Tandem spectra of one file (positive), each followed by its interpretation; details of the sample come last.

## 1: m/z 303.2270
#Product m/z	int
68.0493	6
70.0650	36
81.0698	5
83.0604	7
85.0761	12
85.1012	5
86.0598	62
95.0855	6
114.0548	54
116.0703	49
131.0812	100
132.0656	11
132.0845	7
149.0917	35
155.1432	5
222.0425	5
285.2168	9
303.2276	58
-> Ion C15H31N2O4+, likely [M+H]+ of C15H30N2O4; structure open. Estimated probability 0.99. tR 458 s.
Fragment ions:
303.2276 = C15H31N2O4+ (precursor)
285.2168 = C15H29N2O3+ (H2O lost)
155.1432 = C10H19O+
149.0917 = C5H13N2O3+
132.0656 = C5H10NO3+
131.0812 = C5H11N2O2+
116.0703 = C5H10NO2+
114.0548 = C5H8NO2+
95.0855 = C7H11+
86.0598 = C4H8NO+
85.1012 = C6H13+
85.0761 = C4H9N2+
83.0604 = C4H7N2+
81.0698 = C6H9+
70.0650 = C4H8N+
68.0493 = C4H6N+

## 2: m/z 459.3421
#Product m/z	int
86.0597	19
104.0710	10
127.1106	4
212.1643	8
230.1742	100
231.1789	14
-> Ion formula C24H47N2O6+; adduct and structure open. Class: Carboxylic acids and derivatives. Estimated probability 1.00. tR 486 s.
Fragment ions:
230.1742 = C12H24NO3+
212.1643 = C12H22NO2+
104.0710 = C4H10NO2+
86.0597 = C4H8NO+

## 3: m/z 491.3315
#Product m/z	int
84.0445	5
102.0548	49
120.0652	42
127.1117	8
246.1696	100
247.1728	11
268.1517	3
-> Ion formula C24H47N2O8+; adduct and structure open. Estimated probability 0.98. tR 458 s.
Fragment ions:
246.1696 = C12H24NO4+
127.1117 = C8H15O+
120.0652 = C4H10NO3+
102.0548 = C4H8NO2+
84.0445 = C4H6NO+

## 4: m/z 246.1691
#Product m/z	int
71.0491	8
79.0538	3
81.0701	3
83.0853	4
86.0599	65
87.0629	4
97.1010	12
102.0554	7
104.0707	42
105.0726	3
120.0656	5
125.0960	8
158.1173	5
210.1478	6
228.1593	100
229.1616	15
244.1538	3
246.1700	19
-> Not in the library, but it fragments like 3-hydroxylauroyl GABA (CCCCCCCCCC(O)CC(=O)NCCCC(=O)O) offset by -56.0626 = -C4H8. So [M+H]+ of C12H23NO4. The scaffold is a hypothesis. tR 361 s.
Fragment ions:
246.1700 = C12H24NO4+ (precursor)
228.1593 = C12H22NO3+ (H2O lost)
210.1478 = C12H20NO2+ (2 H2O lost)
125.0960 = C8H13O+
104.0707 = C4H10NO2+
97.1010 = C7H13+
86.0599 = C4H8NO+
83.0853 = C6H11+
81.0701 = C6H9+

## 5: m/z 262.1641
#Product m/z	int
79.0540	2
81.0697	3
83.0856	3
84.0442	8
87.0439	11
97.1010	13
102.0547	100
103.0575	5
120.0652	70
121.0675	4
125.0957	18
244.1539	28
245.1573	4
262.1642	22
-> Ion C12H24NO5+, likely [M+H]+ of C12H23NO5; structure open. Estimated probability 0.99. tR 358 s.
Fragment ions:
262.1642 = C12H24NO5+ (precursor)
244.1539 = C12H22NO4+ (H2O lost)
125.0957 = C8H13O+
120.0652 = C4H10NO3+
102.0547 = C4H8NO2+
97.1010 = C7H13+
87.0439 = C4H7O2+
84.0442 = C4H6NO+

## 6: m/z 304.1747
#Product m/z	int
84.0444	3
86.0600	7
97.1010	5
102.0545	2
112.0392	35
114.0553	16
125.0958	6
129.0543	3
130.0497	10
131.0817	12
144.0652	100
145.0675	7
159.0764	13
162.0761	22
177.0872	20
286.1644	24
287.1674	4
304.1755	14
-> Ion formula C14H26NO6+; adduct and structure open. Estimated probability 0.99. tR 413 s.
Fragment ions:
304.1755 = C14H26NO6+ (precursor)
286.1644 = C14H24NO5+ (H2O lost)
162.0761 = C6H12NO4+
144.0652 = C6H10NO3+
130.0497 = C5H8NO3+
125.0958 = C8H13O+
114.0553 = C5H8NO2+
112.0392 = C5H6NO2+
97.1010 = C7H13+
86.0600 = C4H8NO+

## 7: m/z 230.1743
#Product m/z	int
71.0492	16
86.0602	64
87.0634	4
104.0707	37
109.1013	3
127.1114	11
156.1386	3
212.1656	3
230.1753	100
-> Ion formula C12H24NO3+; adduct and structure open. Class: Carboxylic acids and derivatives. Estimated probability 1.00. tR 482 s.
Fragment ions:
230.1753 = C12H24NO3+ (precursor)
156.1386 = C9H18NO+ (C3H6O2 lost)
127.1114 = C8H15O+
109.1013 = C8H13+
104.0707 = C4H10NO2+
86.0602 = C4H8NO+
71.0492 = C4H7O+

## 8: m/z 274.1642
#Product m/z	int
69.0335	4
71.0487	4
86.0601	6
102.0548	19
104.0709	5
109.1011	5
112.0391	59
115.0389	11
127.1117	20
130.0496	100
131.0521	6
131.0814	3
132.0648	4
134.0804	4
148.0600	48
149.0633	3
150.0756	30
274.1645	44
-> Ion C13H24NO5+, likely [M+H]+ of C13H23NO5; structure open. Estimated probability 0.98. tR 421 s.
Ranked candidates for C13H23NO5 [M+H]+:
0.33 Glu-C8:0, CCCCCCCC(=O)NC(CCC(=O)O)C(=O)O
0.67 none of these
Fragment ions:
274.1645 = C13H24NO5+ (precursor)
150.0756 = C5H12NO4+
148.0600 = C5H10NO4+
134.0804 = C5H12NO3+
130.0496 = C5H8NO3+
127.1117 = C8H15O+
115.0389 = C5H7O3+
112.0391 = C5H6NO2+
109.1011 = C8H13+
104.0709 = C4H10NO2+
102.0548 = C4H8NO2+
86.0601 = C4H8NO+
71.0487 = C4H7O+
69.0335 = C4H5O+

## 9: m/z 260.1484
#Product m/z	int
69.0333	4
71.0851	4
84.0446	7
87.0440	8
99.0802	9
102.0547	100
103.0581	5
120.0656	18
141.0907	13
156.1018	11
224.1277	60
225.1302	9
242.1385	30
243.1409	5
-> Ion C12H22NO5+, likely [M+H]+ of C12H21NO5; structure open. Estimated probability 0.99. tR 372 s.
Fragment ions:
242.1385 = C12H20NO4+ (H2O lost)
224.1277 = C12H18NO3+ (2 H2O lost)
156.1018 = C8H14NO2+
141.0907 = C8H13O2+
120.0656 = C4H10NO3+
102.0547 = C4H8NO2+
99.0802 = C6H11O+
87.0440 = C4H7O2+
84.0446 = C4H6NO+

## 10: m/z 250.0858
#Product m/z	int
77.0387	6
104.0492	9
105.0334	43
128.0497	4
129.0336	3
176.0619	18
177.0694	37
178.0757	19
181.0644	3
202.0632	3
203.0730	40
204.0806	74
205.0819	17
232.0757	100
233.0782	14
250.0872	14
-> 2-Cyano-3,3-diphenylacrylic acid, C16H11NO2, [M+H]+, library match (level 2). SMILES N#CC(C(=O)O)=C(c1ccccc1)c1ccccc1. tR 903 s.
Fragment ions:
250.0872 = C16H12NO2+ (precursor)
232.0757 = C16H10NO+ (H2O lost)
204.0806 = C15H10N+ (CH2O2 lost)
203.0730 = C15H9N+•
177.0694 = C14H9+ (C2H3NO2 lost)
176.0619 = C14H8+•
105.0334 = C7H5O+

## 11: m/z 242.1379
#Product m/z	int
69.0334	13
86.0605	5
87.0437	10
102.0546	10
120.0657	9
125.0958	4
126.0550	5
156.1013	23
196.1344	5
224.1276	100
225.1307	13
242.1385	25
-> Ion C12H20NO4+, likely [M+H]+ of C12H19NO4; structure open. Estimated probability 0.92. tR 361 s.
Fragment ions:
242.1385 = C12H20NO4+ (precursor)
224.1276 = C12H18NO3+ (H2O lost)
156.1013 = C8H14NO2+ (C4H6O2 lost)
126.0550 = C6H8NO2+
120.0657 = C4H10NO3+
102.0546 = C4H8NO2+
87.0437 = C4H7O2+
86.0605 = C4H8NO+
69.0334 = C4H5O+

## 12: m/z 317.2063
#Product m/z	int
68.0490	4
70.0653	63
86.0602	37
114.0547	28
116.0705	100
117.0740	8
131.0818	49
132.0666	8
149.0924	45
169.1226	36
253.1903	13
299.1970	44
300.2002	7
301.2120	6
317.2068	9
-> Ion C15H29N2O5+, likely [M+H]+ of C15H28N2O5; structure open. Class: Carboxylic acids and derivatives. Estimated probability 0.99. tR 386 s.
Fragment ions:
317.2068 = C15H29N2O5+ (precursor)
299.1970 = C15H27N2O4+ (H2O lost)
253.1903 = C14H25N2O2+ (CH2O2 + H2O lost)
169.1226 = C10H17O2+
149.0924 = C5H13N2O3+
131.0818 = C5H11N2O2+
116.0705 = C5H10NO2+
114.0547 = C5H8NO2+
86.0602 = C4H8NO+
70.0653 = C4H8N+

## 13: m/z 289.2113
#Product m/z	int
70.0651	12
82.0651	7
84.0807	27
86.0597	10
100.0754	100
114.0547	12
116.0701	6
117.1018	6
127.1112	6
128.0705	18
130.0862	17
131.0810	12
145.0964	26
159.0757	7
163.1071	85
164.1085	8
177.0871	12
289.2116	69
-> Ion C14H29N2O4+, likely [M+H]+ of C14H28N2O4; structure open. Class: Carboxylic acids and derivatives. Estimated probability 0.98. tR 366 s.
Fragment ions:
289.2116 = C14H29N2O4+ (precursor)
177.0871 = C6H13N2O4+
163.1071 = C6H15N2O3+
159.0757 = C6H11N2O3+
145.0964 = C6H13N2O2+
131.0810 = C5H11N2O2+
130.0862 = C6H12NO2+
128.0705 = C6H10NO2+
127.1112 = C8H15O+
117.1018 = C5H13N2O+
116.0701 = C5H10NO2+
114.0547 = C5H8NO2+
100.0754 = C5H10NO+
86.0597 = C4H8NO+
84.0807 = C5H10N+
82.0651 = C5H8N+
70.0651 = C4H8N+

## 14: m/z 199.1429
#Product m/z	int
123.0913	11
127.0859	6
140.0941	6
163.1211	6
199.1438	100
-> Ion formula C10H19N2O2+; adduct and structure open. Estimated probability 0.94. tR 970 s.
Fragment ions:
199.1438 = C10H19N2O2+ (precursor)
127.0859 = C6H11N2O+ (C4H8O lost)
123.0913 = C7H11N2+ (C3H8O2 lost)

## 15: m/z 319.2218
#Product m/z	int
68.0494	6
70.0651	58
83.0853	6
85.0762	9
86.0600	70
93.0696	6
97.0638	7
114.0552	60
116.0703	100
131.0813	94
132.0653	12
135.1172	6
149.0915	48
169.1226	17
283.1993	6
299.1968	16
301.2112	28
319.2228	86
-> Ion C15H31N2O5+, likely [M+H]+ of C15H30N2O5; structure open. Estimated probability 0.92. tR 385 s.
Fragment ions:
319.2228 = C15H31N2O5+ (precursor)
301.2112 = C15H29N2O4+ (H2O lost)
169.1226 = C10H17O2+
149.0915 = C5H13N2O3+
135.1172 = C10H15+
132.0653 = C5H10NO3+
131.0813 = C5H11N2O2+
116.0703 = C5H10NO2+
114.0552 = C5H8NO2+
97.0638 = C6H9O+
93.0696 = C7H9+
86.0600 = C4H8NO+
85.0762 = C4H9N2+
83.0853 = C6H11+
70.0651 = C4H8N+
68.0494 = C4H6N+

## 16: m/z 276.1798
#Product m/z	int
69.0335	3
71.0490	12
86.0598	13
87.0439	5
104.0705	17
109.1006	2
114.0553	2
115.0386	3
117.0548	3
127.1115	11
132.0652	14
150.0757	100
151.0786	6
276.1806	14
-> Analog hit: Thr-C8:0 | CCCCCCCC(=O)NC(C(=O)O)C(C)O | [M+H]+ | delta +30.0106 | +CH2O. Formula C13H25NO5, [M+H]+. The formula is firmer than the structure. tR 428 s.
Fragment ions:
276.1806 = C13H26NO5+ (precursor)
150.0757 = C5H12NO4+
132.0652 = C5H10NO3+
127.1115 = C8H15O+
115.0386 = C5H7O3+
114.0553 = C5H8NO2+
109.1006 = C8H13+
104.0705 = C4H10NO2+
86.0598 = C4H8NO+

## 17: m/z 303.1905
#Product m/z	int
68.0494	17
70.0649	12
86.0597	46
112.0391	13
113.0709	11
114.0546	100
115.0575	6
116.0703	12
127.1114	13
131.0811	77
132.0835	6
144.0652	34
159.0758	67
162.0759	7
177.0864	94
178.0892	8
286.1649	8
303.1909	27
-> Ion formula C14H27N2O5+; adduct and structure open. Class: Carboxylic acids and derivatives. Estimated probability 0.95. tR 417 s.
Fragment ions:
303.1909 = C14H27N2O5+ (precursor)
286.1649 = C14H24NO5+ (NH3 lost)
177.0864 = C6H13N2O4+
162.0759 = C6H12NO4+
159.0758 = C6H11N2O3+
144.0652 = C6H10NO3+
131.0811 = C5H11N2O2+
127.1114 = C8H15O+
116.0703 = C5H10NO2+
114.0546 = C5H8NO2+
113.0709 = C5H9N2O+
112.0391 = C5H6NO2+
86.0597 = C4H8NO+
70.0649 = C4H8N+
68.0494 = C4H6N+

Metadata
Organism: Burkholderia cenocepacia
MS platform: impact II
Sample metadata: strain: K56-2; medium: M9 minimal medium; method: positive mode, impact II; genotype: hmgA mutant (pyomelanin-producing); extract: C18 SPE
Study: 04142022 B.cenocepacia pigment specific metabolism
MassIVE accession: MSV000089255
